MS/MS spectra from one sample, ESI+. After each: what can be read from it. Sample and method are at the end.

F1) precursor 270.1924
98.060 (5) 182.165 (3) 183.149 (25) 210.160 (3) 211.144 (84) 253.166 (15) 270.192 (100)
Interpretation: C12H24N5O2+; most likely C12H23N5O2 as [M+H]+. No structure assigned. Class: Carboxylic acids and derivatives. RT 0.8 min.
Ranked candidates for C12H23N5O2 [M+H]+: cyclo(L-Leu-Arg), CC(C)CC1NC(=O)C(CCCNC(=N)N)NC1=O: 44% | CCC(C)C1NC(=O)C(CCCNC(=N)N)NC1=O (in silico): 7% | other: 49%
Fragment ions: 270.192 = C12H24N5O2+ precursor | 253.166 = C12H21N4O2+ (loss of NH3) | 211.144 = C11H19N2O2+ (loss of CH5N3) | 183.149 = C10H19N2O+ (loss of C2H5N3O) | 98.060 = C5H8NO+ (loss of C7H16N4O)

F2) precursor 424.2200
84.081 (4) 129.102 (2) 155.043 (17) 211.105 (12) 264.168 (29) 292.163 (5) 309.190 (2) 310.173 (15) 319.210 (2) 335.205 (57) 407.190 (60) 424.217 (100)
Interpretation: C17H31N5NaO6+; most likely C17H31N5O6 as [M+Na]+. No structure assigned. RT 1.1 min.
Fragment ions: 424.217 = C17H31N5NaO6+ precursor | 407.190 = C17H28N4NaO6+ (loss of NH3) | 335.205 = C15H28N4NaO3+ (loss of C2H3NO3) | 211.105 = C8H16N2NaO3+ | 155.043 = C4H8N2NaO3+ | 84.081 = C5H10N+

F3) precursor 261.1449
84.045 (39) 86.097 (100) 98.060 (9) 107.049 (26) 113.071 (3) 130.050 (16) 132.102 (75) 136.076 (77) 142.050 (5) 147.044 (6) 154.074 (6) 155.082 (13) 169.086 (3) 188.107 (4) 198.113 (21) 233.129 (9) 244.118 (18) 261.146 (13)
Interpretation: C11H21N2O5+; most likely C11H20N2O5 as [M+H]+. No structure assigned. RT 1.1 min.
Ranked candidates for C11H20N2O5 [M+H]+: gamma-Glutamylleucine, CC(C)CC(NC(=O)CCC(N)C(=O)O)C(=O)O: 21% | gamma-Glu-Ile, CCC(C)C(NC(=O)CCC(N)C(=O)O)C(=O)O: 5% | other: 74%
Fragment ions: 261.146 = C11H21N2O5+ precursor | 244.118 = C11H18NO5+ (loss of NH3) | 198.113 = C10H16NO3+ (loss of CH5NO2) | 155.082 = C7H11N2O2+ (loss of C4H10O3) | 147.044 = C9H7O2+ (loss of C2H14N2O3) | 142.050 = C6H8NO3+ (loss of C5H13NO2) | 136.076 = C8H10NO+ (loss of C3H11NO4) | 132.102 = C6H14NO2+ (loss of C5H7NO3) | 130.050 = C5H8NO3+ (loss of C6H13NO2) | 107.049 = C7H7O+ (loss of C4H14N2O4) | 98.060 = C5H8NO+ (loss of C6H13NO4) | 86.097 = C5H12N+ (loss of C6H9NO5) | 84.045 = C4H6NO+ (loss of C7H15NO4)

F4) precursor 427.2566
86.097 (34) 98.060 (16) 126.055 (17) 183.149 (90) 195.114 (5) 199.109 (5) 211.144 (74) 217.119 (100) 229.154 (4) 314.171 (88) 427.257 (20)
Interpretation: C20H35N4O6+; most likely C20H34N4O6 as [M+H]+. No structure assigned. Class: Polypeptides. RT 1.3 min.
Ranked candidates for C20H34N4O6 [M+H]+: CC(C)CC(N)C(=O)N1CCCC1C(=O)N1CCCC1C(=O)NC(C(=O)O)C(C)O (in silico): 12% | CCC(C)C(N)C(=O)N1CCCC1C(=O)N1CCCC1C(=O)NC(C(=O)O)C(C)O (in silico): 8% | other: 80%
Fragment ions: 427.257 = C20H35N4O6+ precursor | 314.171 = C14H24N3O5+ (loss of C6H11NO) | 229.154 = C11H21N2O3+ (loss of C9H14N2O3) | 217.119 = C9H17N2O4+ | 211.144 = C11H19N2O2+ | 199.109 = C9H15N2O3+ | 195.114 = C10H15N2O2+ | 183.149 = C10H19N2O+ | 126.055 = C6H8NO2+ | 98.060 = C5H8NO+ | 86.097 = C5H12N+

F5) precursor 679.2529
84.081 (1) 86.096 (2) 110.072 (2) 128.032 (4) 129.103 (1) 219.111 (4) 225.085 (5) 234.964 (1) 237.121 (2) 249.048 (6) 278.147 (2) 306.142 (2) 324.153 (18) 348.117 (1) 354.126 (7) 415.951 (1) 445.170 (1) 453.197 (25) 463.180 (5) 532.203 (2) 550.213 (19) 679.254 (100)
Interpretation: C27H40N6NaO13+; most likely C27H40N6O13 as [M+Na]+. No structure assigned. RT 1.7 min.
Fragment ions: 679.254 = C27H40N6NaO13+ precursor | 550.213 = C22H33N5NaO10+ (loss of C5H7NO3) | 249.048 = C9H10N2NaO5+ | 237.121 = C10H18N2NaO3+ | 225.085 = C8H14N2NaO4+ | 219.111 = C10H16N2NaO2+ | 129.103 = C6H13N2O+ | 128.032 = C3H7NNaO3+ | 110.072 = C5H8N3+ | 86.096 = C5H12N+ | 84.081 = C5H10N+

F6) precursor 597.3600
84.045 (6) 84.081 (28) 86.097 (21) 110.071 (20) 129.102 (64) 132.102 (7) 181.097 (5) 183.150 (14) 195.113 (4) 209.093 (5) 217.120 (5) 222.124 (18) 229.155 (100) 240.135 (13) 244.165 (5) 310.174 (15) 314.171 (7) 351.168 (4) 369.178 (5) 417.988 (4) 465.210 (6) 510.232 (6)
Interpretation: C26H50N6NaO8+; most likely C13H25N3O4 as [2M+Na]+. No structure assigned. Class: Polypeptides. This ion alone may not settle the call. RT 1.7 min.
Fragment ions: 369.178 = C16H25N4O6+ | 314.171 = C14H24N3O5+ | 310.174 = C13H25N3NaO4+ | 244.165 = C11H22N3O3+ | 240.135 = C11H18N3O3+ | 229.155 = C11H21N2O3+ | 209.093 = C10H13N2O3+ | 195.113 = C10H15N2O2+ | 183.150 = C10H19N2O+ | 181.097 = C9H13N2O2+ | 132.102 = C6H14NO2+ | 129.102 = C6H13N2O+ | 110.071 = C5H8N3+ | 86.097 = C5H12N+ | 84.081 = C5H10N+ | 84.045 = C4H6NO+

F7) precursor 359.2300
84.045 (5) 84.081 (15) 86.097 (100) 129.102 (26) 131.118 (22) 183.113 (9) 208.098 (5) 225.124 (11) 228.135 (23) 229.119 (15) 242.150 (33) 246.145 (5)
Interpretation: C16H31N4O5+; most likely C16H30N4O5 as [M+H]+. No structure assigned. Class: Carboxylic acids and derivatives. RT 1.8 min.
Ranked candidates for C16H30N4O5 [M+H]+: Ile-Gln-Val, CCC(C)C(N)C(=O)NC(CCC(N)=O)C(=O)NC(C(=O)O)C(C)C: 19% | Leu-Gln-Val, CC(C)CC(N)C(=O)NC(CCC(N)=O)C(=O)NC(C(=O)O)C(C)C: 11% | other: 70%
Fragment ions: 246.145 = C10H20N3O4+ (loss of C6H11NO) | 242.150 = C11H20N3O3+ (loss of C5H11NO2) | 229.119 = C10H17N2O4+ (loss of C6H14N2O) | 228.135 = C10H18N3O3+ (loss of C6H13NO2) | 225.124 = C11H17N2O3+ (loss of C5H14N2O2) | 183.113 = C9H15N2O2+ (loss of C7H16N2O3) | 131.118 = C6H15N2O+ | 129.102 = C6H13N2O+ | 86.097 = C5H12N+ | 84.081 = C5H10N+ | 84.045 = C4H6NO+

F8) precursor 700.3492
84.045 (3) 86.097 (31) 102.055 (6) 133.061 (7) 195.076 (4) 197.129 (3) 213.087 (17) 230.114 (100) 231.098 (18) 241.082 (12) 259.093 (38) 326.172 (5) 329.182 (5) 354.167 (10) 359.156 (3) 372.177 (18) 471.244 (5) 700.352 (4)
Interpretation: C30H50N7O12+; most likely C30H49N7O12 as [M+H]+. No structure assigned. Class: Carboxylic acids and derivatives. RT 1.9 min.
Ranked candidates for C30H49N7O12 [M+H]+: CCC(C)C(NC(=O)C(CCC(=O)O)NC(=O)C(N)CCC(=O)O)C(=O)NC(C(=O)N1CCCC1C(=O)NC(CC(N)=O)C(=O)O)C(C)C: 49% | other: 51%
Fragment ions: 700.352 = C30H50N7O12+ precursor | 259.093 = C10H15N2O6+ | 241.082 = C10H13N2O5+ | 231.098 = C9H15N2O5+ | 213.087 = C9H13N2O4+ | 133.061 = C4H9N2O3+ | 102.055 = C4H8NO2+ | 86.097 = C5H12N+

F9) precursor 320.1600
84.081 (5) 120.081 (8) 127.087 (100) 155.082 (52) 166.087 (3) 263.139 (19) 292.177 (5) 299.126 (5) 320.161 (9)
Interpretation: Composition C16H22N3O4+; not identified further. Class: Polypeptides. RT 1.9 min.
Fragment ions: 320.161 = C16H22N3O4+ precursor | 263.139 = C14H19N2O3+ (loss of C2H3NO) | 155.082 = C7H11N2O2+ (loss of C9H11NO2) | 127.087 = C6H11N2O+ (loss of C10H11NO3) | 120.081 = C8H10N+ | 84.081 = C5H10N+

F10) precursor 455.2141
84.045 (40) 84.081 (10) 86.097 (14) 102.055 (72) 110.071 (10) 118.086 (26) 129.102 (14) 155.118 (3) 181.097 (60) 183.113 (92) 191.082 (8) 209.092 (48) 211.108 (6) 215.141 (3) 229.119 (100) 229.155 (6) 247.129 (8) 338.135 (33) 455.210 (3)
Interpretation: Composition C20H31N4O8+; not identified further. RT 2.0 min.
Fragment ions: 455.210 = C20H31N4O8+ precursor | 338.135 = C15H20N3O6+ (loss of C5H11NO2) | 247.129 = C10H19N2O5+ | 229.155 = C11H21N2O3+ | 229.119 = C10H17N2O4+ | 211.108 = C10H15N2O3+ | 209.092 = C10H13N2O3+ | 191.082 = C10H11N2O2+ | 183.113 = C9H15N2O2+ | 181.097 = C9H13N2O2+ | 129.102 = C6H13N2O+ | 118.086 = C5H12NO2+ | 110.071 = C5H8N3+ | 102.055 = C4H8NO2+ | 86.097 = C5H12N+ | 84.081 = C5H10N+ | 84.045 = C4H6NO+

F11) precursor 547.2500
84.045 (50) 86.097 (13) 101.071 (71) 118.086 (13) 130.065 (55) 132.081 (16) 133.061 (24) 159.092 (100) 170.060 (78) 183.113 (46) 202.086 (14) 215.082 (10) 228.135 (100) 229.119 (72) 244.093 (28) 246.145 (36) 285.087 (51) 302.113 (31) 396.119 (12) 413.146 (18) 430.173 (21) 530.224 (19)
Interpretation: C25H35N6O8+; most likely C25H34N6O8 as [M+H]+. No structure assigned. Class: Polypeptides. RT 2.0 min.
Ranked candidates for C25H34N6O8 [M+H]+: CC(C)C(NC(=O)C(CCC(N)=O)NC(=O)C(CC(=O)O)NC(=O)C(N)Cc1c[nH]c2ccccc12)C(=O)O (in silico): 22% | other: 78%
Fragment ions: 530.224 = C25H32N5O8+ (loss of NH3) | 430.173 = C20H24N5O6+ (loss of C5H11NO2) | 413.146 = C20H21N4O6+ (loss of C5H14N2O2) | 302.113 = C15H16N3O4+ | 285.087 = C15H13N2O4+ | 246.145 = C10H20N3O4+ | 244.093 = C9H14N3O5+ | 229.119 = C10H17N2O4+ | 228.135 = C10H18N3O3+ | 215.082 = C12H11N2O2+ | 202.086 = C12H12NO2+ | 183.113 = C9H15N2O2+ | 170.060 = C11H8NO+ | 159.092 = C10H11N2+ | 133.061 = C4H9N2O3+ | 132.081 = C9H10N+ | 130.065 = C9H8N+ | 118.086 = C5H12NO2+ | 101.071 = C4H9N2O+ | 86.097 = C5H12N+ | 84.045 = C4H6NO+

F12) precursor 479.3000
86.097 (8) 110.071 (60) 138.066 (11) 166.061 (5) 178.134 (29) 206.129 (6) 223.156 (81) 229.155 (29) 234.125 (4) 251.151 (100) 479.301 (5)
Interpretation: Composition C23H39N6O5+; not identified further. Class: Polypeptides. RT 2.1 min.
Fragment ions: 479.301 = C23H39N6O5+ precursor | 251.151 = C12H19N4O2+ | 229.155 = C11H21N2O3+ | 223.156 = C11H19N4O+ | 206.129 = C11H16N3O+ | 178.134 = C10H16N3+ | 166.061 = C7H8N3O2+ | 138.066 = C6H8N3O+ | 110.071 = C5H8N3+ | 86.097 = C5H12N+

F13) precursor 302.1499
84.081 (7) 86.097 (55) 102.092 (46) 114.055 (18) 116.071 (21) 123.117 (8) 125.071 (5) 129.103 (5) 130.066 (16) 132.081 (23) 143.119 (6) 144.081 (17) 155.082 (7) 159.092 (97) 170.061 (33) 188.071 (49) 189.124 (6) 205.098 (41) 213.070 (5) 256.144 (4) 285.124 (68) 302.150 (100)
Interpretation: Composition C16H20N3O3+; not identified further. Class: Carboxylic acids and derivatives. RT 2.1 min.
Fragment ions: 302.150 = C16H20N3O3+ precursor | 285.124 = C16H17N2O3+ (loss of NH3) | 256.144 = C15H18N3O+ (loss of CH2O2) | 205.098 = C11H13N2O2+ (loss of C5H7NO) | 188.071 = C11H10NO2+ (loss of C5H10N2O) | 170.061 = C11H8NO+ (loss of C5H12N2O2) | 159.092 = C10H11N2+ (loss of C6H9NO3) | 155.082 = C7H11N2O2+ (loss of C9H9NO) | 144.081 = C10H10N+ (loss of C6H10N2O3) | 143.119 = C7H15N2O+ (loss of C9H5NO2) | 132.081 = C9H10N+ (loss of C7H10N2O3) | 130.066 = C9H8N+ (loss of C7H12N2O3) | 129.103 = C6H13N2O+ (loss of C10H7NO2) | 125.071 = C6H9N2O+ (loss of C10H11NO2) | 123.117 = C9H15+ (loss of C7H5N3O3) | 116.071 = C5H10NO2+ (loss of C11H10N2O) | 114.055 = C5H8NO2+ (loss of C11H12N2O) | 102.092 = C5H12NO+ | 86.097 = C5H12N+ | 84.081 = C5H10N+

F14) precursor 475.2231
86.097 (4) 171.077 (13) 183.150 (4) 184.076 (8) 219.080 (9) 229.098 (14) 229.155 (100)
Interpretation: Composition C20H35N4O7S+; not identified further. RT 2.3 min.
Fragment ions: 229.155 = C11H21N2O3+ | 171.077 = C7H11N2O3+

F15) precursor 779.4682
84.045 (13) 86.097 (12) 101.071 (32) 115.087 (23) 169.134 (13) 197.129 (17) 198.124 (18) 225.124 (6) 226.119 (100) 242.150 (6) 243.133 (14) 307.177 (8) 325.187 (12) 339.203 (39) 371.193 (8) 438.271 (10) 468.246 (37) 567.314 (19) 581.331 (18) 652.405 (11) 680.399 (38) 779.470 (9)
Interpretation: C37H63N8O10+; most likely C37H62N8O10 as [M+H]+. No structure assigned. Class: Carboxylic acids and derivatives. RT 2.7 min.
Fragment ions: 779.470 = C37H63N8O10+ precursor | 680.399 = C32H54N7O9+ (loss of C5H9NO) | 468.246 = C21H34N5O7+ | 242.150 = C11H20N3O3+ | 226.119 = C10H16N3O3+ | 225.124 = C11H17N2O3+ | 198.124 = C9H16N3O2+ | 197.129 = C10H17N2O2+ | 169.134 = C9H17N2O+ | 115.087 = C5H11N2O+ | 101.071 = C4H9N2O+ | 86.097 = C5H12N+ | 84.045 = C4H6NO+

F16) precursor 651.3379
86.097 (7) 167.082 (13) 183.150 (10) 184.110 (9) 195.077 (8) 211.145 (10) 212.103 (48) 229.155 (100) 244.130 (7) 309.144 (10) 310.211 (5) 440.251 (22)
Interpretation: C30H47N6O10+; most likely C30H46N6O10 as [M+H]+. No structure assigned. RT 3.0 min.
Fragment ions: 309.144 = C15H21N2O5+ | 244.130 = C10H18N3O4+ | 229.155 = C11H21N2O3+ | 212.103 = C9H14N3O3+ | 211.145 = C11H19N2O2+ | 195.077 = C9H11N2O3+ | 183.150 = C10H19N2O+ | 167.082 = C8H11N2O2+ | 86.097 = C5H12N+

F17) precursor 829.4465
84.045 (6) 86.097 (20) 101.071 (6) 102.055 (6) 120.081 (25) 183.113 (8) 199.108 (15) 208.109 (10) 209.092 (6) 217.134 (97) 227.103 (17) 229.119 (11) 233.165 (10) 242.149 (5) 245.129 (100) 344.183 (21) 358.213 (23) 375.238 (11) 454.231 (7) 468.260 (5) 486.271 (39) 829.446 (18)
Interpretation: C40H61N8O11+; most likely C40H60N8O11 as [M+H]+. No structure assigned. Class: Polypeptides. RT 3.1 min.
Fragment ions: 829.446 = C40H61N8O11+ precursor | 358.213 = C20H28N3O3+ | 245.129 = C14H17N2O2+ | 242.149 = C11H20N3O3+ | 233.165 = C14H21N2O+ | 217.134 = C13H17N2O+ | 209.092 = C10H13N2O3+ | 208.109 = C10H14N3O2+ | 199.108 = C9H15N2O3+ | 183.113 = C9H15N2O2+ | 120.081 = C8H10N+ | 102.055 = C4H8NO2+ | 101.071 = C4H9N2O+ | 86.097 = C5H12N+ | 84.045 = C4H6NO+

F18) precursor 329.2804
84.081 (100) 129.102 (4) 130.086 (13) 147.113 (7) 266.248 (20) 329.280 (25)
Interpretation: Neutral formula C18H36N2O3 ([M+H]+); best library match Lauroyl Lysine, SMILES CCCCCCCCCCCC(=O)NCCCCC(N)C(=O)O. The spectrum does not place double bonds or branches. Class: Carboxylic acids and derivatives. RT 4.2 min.
Fragment ions: 329.280 = C18H37N2O3+ precursor | 266.248 = C17H32NO+ (loss of CH5NO2) | 147.113 = C6H15N2O2+ (loss of C12H22O) | 130.086 = C6H12NO2+ (loss of C12H25NO) | 129.102 = C6H13N2O+ | 84.081 = C5H10N+

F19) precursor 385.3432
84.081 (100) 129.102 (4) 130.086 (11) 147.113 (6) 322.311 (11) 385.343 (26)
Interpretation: C22H45N2O3+; most likely C22H44N2O3 as [M+H]+. No structure assigned. Class: Carboxylic acids and derivatives. RT 5.1 min.
Ranked candidates for C22H44N2O3 [M+H]+: 2-amino-6-(hexadecanoylamino)hexanoic acid, CCCCCCCCCCCCCCCC(=O)NCCCCC(N)C(=O)O: 18% | Lys-C16:0, CCCCCCCCCCCCCCCC(=O)NC(CCCCN)C(=O)O: 12% | other: 70%
Fragment ions: 385.343 = C22H45N2O3+ precursor | 322.311 = C21H40NO+ (loss of CH5NO2) | 147.113 = C6H15N2O2+ | 130.086 = C6H12NO2+ | 84.081 = C5H10N+

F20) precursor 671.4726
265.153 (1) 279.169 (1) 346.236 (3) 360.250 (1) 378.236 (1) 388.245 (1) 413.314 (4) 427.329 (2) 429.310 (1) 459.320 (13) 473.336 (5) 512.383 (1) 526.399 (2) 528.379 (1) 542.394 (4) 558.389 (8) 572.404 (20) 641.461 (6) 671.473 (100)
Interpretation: Composition C36H64N4NaO6+; not identified further. This ion alone may not settle the call. RT 5.7 min.
Fragment ions: 671.473 = C36H64N4NaO6+ precursor | 641.461 = C35H62N4NaO5+ (loss of CH2O) | 378.236 = C18H33N3NaO4+ | 265.153 = C12H22N2NaO3+

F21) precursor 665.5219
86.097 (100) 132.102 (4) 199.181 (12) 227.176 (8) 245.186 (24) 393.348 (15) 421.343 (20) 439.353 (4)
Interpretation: C37H69N4O6+; most likely C37H68N4O6 as [M+H]+. No structure assigned. RT 5.8 min.
Fragment ions: 439.353 = C25H47N2O4+ | 421.343 = C25H45N2O3+ | 393.348 = C24H45N2O2+ | 245.186 = C12H25N2O3+ | 227.176 = C12H23N2O2+ | 199.181 = C11H23N2O+ | 132.102 = C6H14NO2+ | 86.097 = C5H12N+

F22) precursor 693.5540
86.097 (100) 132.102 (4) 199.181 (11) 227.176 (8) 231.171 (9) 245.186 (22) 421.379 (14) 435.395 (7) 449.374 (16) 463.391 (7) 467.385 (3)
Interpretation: C39H73N4O6+; most likely C39H72N4O6 as [M+H]+. No structure assigned. Class: Peptidomimetics. RT 6.1 min.
Fragment ions: 463.391 = C28H51N2O3+ | 449.374 = C27H49N2O3+ | 435.395 = C27H51N2O2+ | 421.379 = C26H49N2O2+ | 245.186 = C12H25N2O3+ | 231.171 = C11H23N2O3+ | 227.176 = C12H23N2O2+ | 199.181 = C11H23N2O+ | 132.102 = C6H14NO2+ | 86.097 = C5H12N+

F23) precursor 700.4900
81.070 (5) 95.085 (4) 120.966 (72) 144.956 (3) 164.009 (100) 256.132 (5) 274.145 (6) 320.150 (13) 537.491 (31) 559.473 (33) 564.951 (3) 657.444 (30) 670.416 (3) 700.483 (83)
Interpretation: Lipid: PE 33:3 (C38H70NO8P, [M+H]+). RT 6.2 min.
Fragment ions: 559.473 = C36H63O4+ (loss of C2H8NO4P) | 320.150 = C17H22NO5+ | 274.145 = C16H20NO3+ | 81.070 = C6H9+

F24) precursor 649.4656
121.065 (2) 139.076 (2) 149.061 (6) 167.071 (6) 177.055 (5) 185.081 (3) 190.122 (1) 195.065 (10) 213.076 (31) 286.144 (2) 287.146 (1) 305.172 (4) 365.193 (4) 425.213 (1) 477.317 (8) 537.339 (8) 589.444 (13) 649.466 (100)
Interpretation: C36H66NaO8+; most likely C36H66O8 as [M+Na]+. No structure assigned. Class: Carboxylic acids and derivatives. RT 6.6 min.
Fragment ions: 649.466 = C36H66NaO8+ precursor | 589.444 = C34H62NaO6+ (loss of C2H4O2) | 537.339 = C28H50NaO8+ (loss of C8H16) | 477.317 = C26H46NaO6+ (loss of C10H20O2) | 365.193 = C18H30NaO6+ | 305.172 = C16H26NaO4+ | 287.146 = C12H24NaO6+ | 213.076 = C10H13O5+ | 195.065 = C10H11O4+ | 185.081 = C9H13O4+ | 177.055 = C10H9O3+ | 167.071 = C9H11O3+ | 149.061 = C9H9O2+ | 139.076 = C8H11O2+ | 121.065 = C8H9O+

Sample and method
Organism: Bacillus subtilis
Mass spectrometer: Q Exactive
Preparation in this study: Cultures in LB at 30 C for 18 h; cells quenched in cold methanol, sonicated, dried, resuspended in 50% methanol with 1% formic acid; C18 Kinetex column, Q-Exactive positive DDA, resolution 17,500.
Run details: medium: LB
Project: Bacilus subtilis fungus interaction II
